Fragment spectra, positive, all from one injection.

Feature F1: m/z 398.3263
[398.3265 / 37% precursor; 339.2524 / 5%; 237.2212 / 3%; 85.0289 / 100% C4H5O2+; 60.0815 / 15% C3H10N+]
Interpretation: Fragments are those of a acylcarnitine. Mass fits CAR 16:1, C23H43NO4, as [M+H]+. Double-bond position and branching are not determined. RT = 839 s

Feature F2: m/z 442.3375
[139.0159 / 6%; 117.0912 / 32% C6H13O2+; 59.0500 / 100% C3H7O+; 57.0342 / 8% C3H5O+]
Interpretation: [M+NH4]+ of C21H44O8: PPG (7), CC(O)COC(C)COC(C)COC(C)COC(C)COC(C)COC(C)CO, or an isomer much like it. Confidence 0.92. RT = 841 s.
Candidates for C21H44O8 [M+NH4]+, with the chance of each: PPG (7), CC(O)COC(C)COC(C)COC(C)COC(C)COC(C)COC(C)CO, p=0.34 | CC(O)COCC(C)OCC(C)OCC(C)OCC(C)OCC(C)OCC(C)O, p=0.06 | none of these, p=0.60

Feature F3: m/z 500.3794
[364.7807 / 11%; 362.7825 / 3%; 338.8014 / 13%; 336.8025 / 10%; 276.9504 / 12%; 175.1338 / 4%; 117.0914 / 32% C6H13O2+; 115.0755 / 3%; 59.0499 / 100% C3H7O+; 57.0344 / 8% C3H5O+]
Interpretation: [M+NH4]+ of C24H50O9: PPG (8), CC(O)COC(C)COC(C)COC(C)COC(C)COC(C)COC(C)COC(C)CO, or an isomer much like it. Class: Organooxygen compounds. Confidence 0.98. RT = 841 s.
Candidates for C24H50O9 [M+NH4]+, with the chance of each: PPG (8), CC(O)COC(C)COC(C)COC(C)COC(C)COC(C)COC(C)COC(C)CO, p=0.40 | CC(O)COC(C)COC(C)COC(C)COCC(C)OCC(C)OCC(C)OCC(C)O, p=0.10 | none of these, p=0.50

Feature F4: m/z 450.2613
[310.2450 / 11%; 309.2424 / 100% C19H33O3+; 121.1016 / 4%; 109.1017 / 7% C8H13+; 95.0860 / 14% C7H11+; 83.0859 / 4%; 81.0705 / 12% C6H9+; 69.0705 / 5% C5H9+; 67.0549 / 4% C5H7+; 57.0342 / 4% C3H5O+]
Interpretation: Level 3: LPE 16:2 | C21H40NO7P | [M+H]+. The chain is known only by its carbons and double bonds. RT = 842 s

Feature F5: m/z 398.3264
[398.3265 / 39% precursor; 339.2528 / 5% C20H35O4+ (C3H9N lost); 144.1017 / 4%; 85.0289 / 100% C4H5O2+; 69.0705 / 4%; 60.0815 / 16% C3H10N+]
Interpretation: CAR 16:1, C23H43NO4, [M+H]+; acylcarnitine by its class-specific fragments. Double-bond position and branching are not determined. RT = 844 s

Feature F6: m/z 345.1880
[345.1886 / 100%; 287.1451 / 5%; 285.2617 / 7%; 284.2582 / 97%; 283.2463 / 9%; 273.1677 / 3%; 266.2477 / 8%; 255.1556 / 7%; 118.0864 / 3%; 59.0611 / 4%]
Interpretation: No confident match or formula. RT = 847 s

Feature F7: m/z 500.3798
[364.7796 / 4%; 338.8004 / 10%; 276.9501 / 11%; 274.9544 / 8%; 175.1333 / 3%; 117.0912 / 37% C6H13O2+; 115.0753 / 3%; 59.0499 / 100% C3H7O+; 57.0342 / 10% C3H5O+]
Interpretation: [M+NH4]+ of C24H50O9: PPG (8), CC(O)COC(C)COC(C)COC(C)COC(C)COC(C)COC(C)COC(C)CO, or an isomer much like it. Class: Organooxygen compounds. Confidence 0.98. RT = 847 s.
Candidates for C24H50O9 [M+NH4]+, with the chance of each: PPG (8), CC(O)COC(C)COC(C)COC(C)COC(C)COC(C)COC(C)COC(C)CO, p=0.40 | CC(O)COC(C)COC(C)COC(C)COCC(C)OCC(C)OCC(C)OCC(C)O, p=0.10 | none of these, p=0.50

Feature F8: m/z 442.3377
[117.0914 / 36% C6H13O2+; 90.9772 / 3%; 89.0601 / 6% C4H9O2+; 81.0704 / 6% C6H9+; 67.0699 / 10%; 59.0499 / 100% C3H7O+; 57.0343 / 7% C3H5O+]
Interpretation: [M+NH4]+ of C21H44O8: PPG (7), CC(O)COC(C)COC(C)COC(C)COC(C)COC(C)COC(C)CO, or an isomer much like it. Confidence 0.92. RT = 848 s.
Candidates for C21H44O8 [M+NH4]+, with the chance of each: PPG (7), CC(O)COC(C)COC(C)COC(C)COC(C)COC(C)COC(C)CO, p=0.33 | CC(O)COCC(C)OCC(C)OCC(C)OCC(C)OCC(C)OCC(C)O, p=0.06 | none of these, p=0.61

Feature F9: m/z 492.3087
[492.3125 / 8% precursor; 474.2971 / 3%; 184.0734 / 100% C5H15NO4P+; 104.1074 / 62% C5H14NO+; 86.0968 / 12% C5H12N+]
Interpretation: Fragments are those of a lysophosphatidylcholine. Mass fits LPC 16:2, C24H46NO7P, as [M+H]+. The chain is known only by its carbons and double bonds. RT = 848 s

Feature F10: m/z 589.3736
[589.3730 / 100% precursor; 571.3619 / 9%; 451.2325 / 5% C24H35O8+; 428.3232 / 6%; 427.3204 / 50% C28H43O3+; 410.3140 / 9%; 409.3101 / 75% C28H41O2+; 391.2994 / 23% C28H39O+; 303.2331 / 11% C20H31O2+; 289.1794 / 7%; 288.2047 / 7%; 287.2004 / 91% C19H27O2+; 283.2055 / 6% C20H27O+; 271.1684 / 18%; 269.1902 / 8% C19H25O+; 245.1901 / 8% C17H25O+; 243.1748 / 7% C17H23O+; 215.1435 / 7% C15H19O+; 201.1272 / 5% C14H17O+; 163.1482 / 7% C12H19+; 151.1483 / 6% C11H19+; 149.0965 / 11% C10H13O+; 145.0496 / 8% C6H9O4+; 137.1325 / 8% C10H17+; 127.0393 / 14% C6H7O3+; 123.1172 / 14% C9H15+; 121.1014 / 9% C9H13+; 121.0651 / 6% C8H9O+; 109.1015 / 32% C8H13+; 107.0857 / 12% C8H11+; 95.0860 / 15% C7H11+; 93.0703 / 5% C7H9+; 85.0290 / 21% C4H5O2+; 81.0705 / 14% C6H9+; 69.0707 / 10% C5H9+; 69.0342 / 6% C4H5O+]
Interpretation: Likely formula C34H52O8 ([M+H]+, ion C34H53O8+). Confidence 0.95. RT = 849 s

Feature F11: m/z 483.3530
[133.0861 / 5%; 117.0913 / 19% C6H13O2+; 115.0755 / 4% C6H11O2+; 101.0601 / 17%; 89.0603 / 11%; 66.9959 / 7%; 59.0499 / 100% C3H7O+; 57.0342 / 7% C3H5O+]
Interpretation: Tentative: PPG (8) (C24H50O9, [M+H]+), CC(O)COC(C)COC(C)COC(C)COC(C)COC(C)COC(C)COC(C)CO, or a close isomer. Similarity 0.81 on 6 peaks. RT = 849 s

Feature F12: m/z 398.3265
[398.3264 / 36% precursor; 339.2527 / 5% C20H35O4+ (C3H9N lost); 237.2218 / 3%; 111.1171 / 3%; 85.0289 / 100% C4H5O2+; 69.0705 / 4%; 60.0816 / 16% C3H10N+]
Interpretation: CAR 16:1, C23H43NO4, [M+H]+; acylcarnitine by its class-specific fragments. RT = 850 s

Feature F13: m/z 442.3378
[175.1333 / 6% C9H19O3+; 117.0911 / 30% C6H13O2+; 89.0603 / 6% C4H9O2+; 59.0499 / 100% C3H7O+; 57.0343 / 7% C3H5O+]
Interpretation: [M+NH4]+ of C21H44O8: PPG (7), CC(O)COC(C)COC(C)COC(C)COC(C)COC(C)COC(C)CO, or an isomer much like it. Class: Organooxygen compounds. Confidence 0.92. RT = 853 s.
Candidates for C21H44O8 [M+NH4]+, with the chance of each: PPG (7), CC(O)COC(C)COC(C)COC(C)COC(C)COC(C)COC(C)CO, p=0.33 | CC(O)COCC(C)OCC(C)OCC(C)OCC(C)OCC(C)OCC(C)O, p=0.06 | none of these, p=0.61

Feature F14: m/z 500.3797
[364.7800 / 8%; 338.8000 / 15%; 336.8034 / 5%; 334.8057 / 4%; 276.9501 / 13%; 274.9543 / 5%; 272.8740 / 3%; 175.1328 / 4% C9H19O3+; 117.0913 / 31% C6H13O2+; 66.9563 / 6%; 66.9524 / 11%; 59.0499 / 100% C3H7O+; 57.0342 / 3%]
Interpretation: [M+NH4]+ of C24H50O9: PPG (8), CC(O)COC(C)COC(C)COC(C)COC(C)COC(C)COC(C)COC(C)CO, or an isomer much like it. Class: Organooxygen compounds. Confidence 0.95. RT = 853 s.
Candidates for C24H50O9 [M+NH4]+, with the chance of each: PPG (8), CC(O)COC(C)COC(C)COC(C)COC(C)COC(C)COC(C)COC(C)CO, p=0.39 | CC(O)COC(C)COC(C)COC(C)COCC(C)OCC(C)OCC(C)OCC(C)O, p=0.10 | none of these, p=0.51

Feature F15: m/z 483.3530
[483.3506 / 6% precursor; 133.0861 / 4%; 117.0913 / 18% C6H13O2+; 101.0601 / 17%; 89.0602 / 8%; 59.0499 / 100% C3H7O+; 57.0343 / 9% C3H5O+]
Interpretation: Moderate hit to PPG (8), CC(O)COC(C)COC(C)COC(C)COC(C)COC(C)COC(C)COC(C)CO; C24H50O9 as [M+H]+. The formula is firmer than the structure. Compound class: Organic oxygen compounds / Organooxygen compounds. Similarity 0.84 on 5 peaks. RT = 855 s

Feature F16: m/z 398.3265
[398.3264 / 37% precursor; 339.2522 / 5%; 111.1171 / 4% C8H15+; 85.0289 / 100% C4H5O2+; 69.0706 / 4% C5H9+; 60.0815 / 15% C3H10N+]
Interpretation: Fragments are those of a acylcarnitine. Mass fits CAR 16:1, C23H43NO4, as [M+H]+. RT = 855 s

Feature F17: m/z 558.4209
[240.9344 / 3%; 207.0326 / 4%; 117.0913 / 33% C6H13O2+; 101.0602 / 3%; 83.0866 / 3%; 81.0704 / 3%; 66.9936 / 24%; 64.9392 / 3%; 59.0500 / 100% C3H7O+; 57.0341 / 4%]
Interpretation: [M+NH4]+ of C27H56O10: PPG (9), CC(O)COC(C)COC(C)COC(C)COC(C)COC(C)COC(C)COC(C)COC(C)CO, or an isomer much like it. Class: Organooxygen compounds. Confidence 0.90. RT = 857 s.
Candidates for C27H56O10 [M+NH4]+, with the chance of each: PPG (9), CC(O)COC(C)COC(C)COC(C)COC(C)COC(C)COC(C)COC(C)COC(C)CO, p=0.47 | none of these, p=0.53

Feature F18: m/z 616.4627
[487.9857 / 4%; 295.2968 / 4%; 228.0452 / 4%; 133.0969 / 4%; 133.0861 / 21% C6H13O3+; 117.0910 / 28% C6H13O2+; 115.0754 / 6% C6H11O2+; 104.9842 / 4%; 96.0895 / 4%; 89.0601 / 36% C4H9O2+; 87.0443 / 4%; 71.0863 / 4% C5H11+; 66.9093 / 4%; 59.0499 / 100% C3H7O+; 57.0342 / 9% C3H5O+; 55.9248 / 4%]
Interpretation: [M+NH4]+ of C30H62O11: PPG (10), CC(O)COC(C)COC(C)COC(C)COC(C)COC(C)COC(C)COC(C)COC(C)COC(C)CO, or an isomer much like it. Class: Organooxygen compounds. Confidence 0.94. RT = 858 s.
Candidates for C30H62O11 [M+NH4]+, with the chance of each: PPG (10), CC(O)COC(C)COC(C)COC(C)COC(C)COC(C)COC(C)COC(C)COC(C)COC(C)CO, p=0.34 | none of these, p=0.66

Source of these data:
Source: Bathymodiolus azoricus
Mass spectrometer: Q Exactive
Study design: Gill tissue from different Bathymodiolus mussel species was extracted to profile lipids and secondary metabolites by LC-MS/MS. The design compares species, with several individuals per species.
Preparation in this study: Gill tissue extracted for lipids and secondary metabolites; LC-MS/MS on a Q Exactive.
Material: gill tissue
Project: Bathymodiolus comp
